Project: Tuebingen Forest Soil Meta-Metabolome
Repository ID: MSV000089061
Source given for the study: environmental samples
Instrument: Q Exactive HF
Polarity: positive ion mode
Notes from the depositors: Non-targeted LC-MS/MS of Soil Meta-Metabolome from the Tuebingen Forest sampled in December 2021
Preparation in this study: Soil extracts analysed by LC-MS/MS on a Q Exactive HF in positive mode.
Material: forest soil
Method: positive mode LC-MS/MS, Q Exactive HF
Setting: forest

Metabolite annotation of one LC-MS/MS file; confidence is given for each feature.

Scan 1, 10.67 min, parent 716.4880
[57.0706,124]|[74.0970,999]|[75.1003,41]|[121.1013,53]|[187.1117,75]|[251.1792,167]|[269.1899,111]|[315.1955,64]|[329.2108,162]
Not annotated.

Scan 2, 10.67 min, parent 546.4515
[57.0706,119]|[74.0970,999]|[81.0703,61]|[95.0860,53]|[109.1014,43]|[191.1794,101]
Composition C34H60NO4+; not identified further.
Annotated peaks: 57.0706: C4H9+ | 81.0703: C6H9+ | 95.0860: C7H11+ | 109.1014: C8H13+ | 191.1794: C14H23+

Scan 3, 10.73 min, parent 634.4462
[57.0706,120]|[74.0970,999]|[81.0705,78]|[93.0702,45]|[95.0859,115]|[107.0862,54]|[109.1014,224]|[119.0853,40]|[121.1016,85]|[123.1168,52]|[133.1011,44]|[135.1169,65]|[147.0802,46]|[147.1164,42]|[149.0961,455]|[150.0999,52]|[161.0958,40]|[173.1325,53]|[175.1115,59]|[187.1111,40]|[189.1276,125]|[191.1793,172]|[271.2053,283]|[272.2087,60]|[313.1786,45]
Composition C40H60NO5+; not identified further. Likely class: Prenol lipids.
Annotated peaks: 57.0706: C4H9+ | 81.0705: C6H9+ | 93.0702: C7H9+ | 95.0859: C7H11+ | 107.0862: C8H11+ | 109.1014: C8H13+ | 119.0853: C9H11+ | 123.1168: C9H15+ | 147.0802: C10H11O+ | 149.0961: C10H13O+ | 161.0958: C11H13O+ | 175.1115: C12H15O+ | 187.1111: C13H15O+ | 189.1276: C13H17O+ | 191.1793: C14H23+ | 271.2053: C19H27O+

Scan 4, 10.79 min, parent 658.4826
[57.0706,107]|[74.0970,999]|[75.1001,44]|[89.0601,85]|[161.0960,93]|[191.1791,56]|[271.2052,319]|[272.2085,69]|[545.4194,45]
No confident match or formula.

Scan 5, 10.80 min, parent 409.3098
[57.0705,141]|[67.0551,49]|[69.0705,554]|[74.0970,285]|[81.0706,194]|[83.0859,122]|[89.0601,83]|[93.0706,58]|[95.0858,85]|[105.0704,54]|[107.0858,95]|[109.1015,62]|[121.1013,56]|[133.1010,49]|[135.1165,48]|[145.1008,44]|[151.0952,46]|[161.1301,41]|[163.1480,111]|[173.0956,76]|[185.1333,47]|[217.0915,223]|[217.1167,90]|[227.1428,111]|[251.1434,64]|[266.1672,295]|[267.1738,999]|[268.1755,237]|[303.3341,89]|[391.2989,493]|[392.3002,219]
Composition C28H41O2+; not identified further. Likely class: Steroids and steroid derivatives.
Possible structures for C28H40O2 [M+H]+ (probability): 10% CC(C)C(C)C=CC(C)C1CCC2=C3C=CC4=CC(=O)CCC4(C)C3(O)CCC21C | 4% CC(C)C(C)C=CC(C)C1CC(O)C2C3=C(CCC12C)C1(C)CCC=CC1=CC3=O (in silico) | 3% CC(C)C(C)C=CC(C)C1CCC2(O)C3=CC=C4CC(=O)CCC4(C)C3=CCC12C (in silico) | 83% none of these
Annotated peaks: 57.0705: C4H9+ | 67.0551: C5H7+ | 69.0705: C5H9+ | 81.0706: C6H9+ | 83.0859: C6H11+ | 93.0706: C7H9+ | 95.0858: C7H11+ | 105.0704: C8H9+ | 107.0858: C8H11+ | 109.1015: C8H13+ | 163.1480: C12H19+ | 173.0956: C12H13O+ | 185.1333: C14H17+ | 227.1428: C16H19O+ | 251.1434: C18H19O+ | 266.1672: C19H22O+• | 267.1738: C19H23O+ | 391.2989: C28H39O+ (loss of H2O)

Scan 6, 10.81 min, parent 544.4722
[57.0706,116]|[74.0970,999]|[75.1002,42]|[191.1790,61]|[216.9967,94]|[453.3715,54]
Composition C35H62NO3+; not identified further.
Annotated peaks: 57.0706: C4H9+ | 74.0970: C4H12N+ | 191.1790: C14H23+

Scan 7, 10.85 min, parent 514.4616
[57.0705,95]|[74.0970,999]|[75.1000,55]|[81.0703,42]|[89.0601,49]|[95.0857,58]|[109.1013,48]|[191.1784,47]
Unassigned.

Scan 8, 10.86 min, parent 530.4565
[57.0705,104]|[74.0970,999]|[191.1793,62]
Composition C34H60NO3+; not identified further.
Annotated peaks: 57.0705: C4H9+ | 191.1793: C14H23+

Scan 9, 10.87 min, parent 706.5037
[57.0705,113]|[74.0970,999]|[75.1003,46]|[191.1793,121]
No confident match or formula.

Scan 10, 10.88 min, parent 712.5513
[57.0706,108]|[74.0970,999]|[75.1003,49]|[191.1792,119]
Unknown.

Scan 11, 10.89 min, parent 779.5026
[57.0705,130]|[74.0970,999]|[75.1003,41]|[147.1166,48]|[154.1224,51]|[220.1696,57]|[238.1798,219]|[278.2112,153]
No annotation.

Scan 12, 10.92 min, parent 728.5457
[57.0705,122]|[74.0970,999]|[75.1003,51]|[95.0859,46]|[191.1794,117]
Unassigned.

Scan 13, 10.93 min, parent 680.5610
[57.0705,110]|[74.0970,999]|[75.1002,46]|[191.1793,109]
No annotation.

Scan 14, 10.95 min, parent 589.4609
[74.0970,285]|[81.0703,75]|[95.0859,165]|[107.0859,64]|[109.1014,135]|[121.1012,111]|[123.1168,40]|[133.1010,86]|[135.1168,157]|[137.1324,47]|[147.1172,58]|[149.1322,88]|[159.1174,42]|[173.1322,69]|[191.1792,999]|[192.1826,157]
Composition C40H61O3+; not identified further.
Annotated peaks: 81.0703: C6H9+ | 95.0859: C7H11+ | 107.0859: C8H11+ | 109.1014: C8H13+ | 123.1168: C9H15+ | 137.1324: C10H17+ | 149.1322: C11H17+ | 191.1792: C14H23+

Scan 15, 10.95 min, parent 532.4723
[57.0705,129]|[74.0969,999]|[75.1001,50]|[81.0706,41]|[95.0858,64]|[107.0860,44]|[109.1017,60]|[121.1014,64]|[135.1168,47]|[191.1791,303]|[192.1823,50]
Composition C34H62NO3+; not identified further.
Annotated peaks: 57.0705: C4H9+ | 81.0706: C6H9+ | 95.0858: C7H11+ | 107.0860: C8H11+ | 109.1017: C8H13+ | 191.1791: C14H23+

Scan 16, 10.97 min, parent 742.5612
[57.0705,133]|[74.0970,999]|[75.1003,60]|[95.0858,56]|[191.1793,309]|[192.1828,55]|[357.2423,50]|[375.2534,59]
Unknown.

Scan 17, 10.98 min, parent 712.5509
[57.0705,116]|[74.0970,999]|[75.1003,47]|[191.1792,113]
Unassigned.

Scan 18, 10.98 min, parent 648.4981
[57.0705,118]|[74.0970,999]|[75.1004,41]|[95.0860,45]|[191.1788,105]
Composition C42H66NO4+; not identified further.
Annotated peaks: 57.0705: C4H9+ | 95.0860: C7H11+ | 191.1788: C14H23+
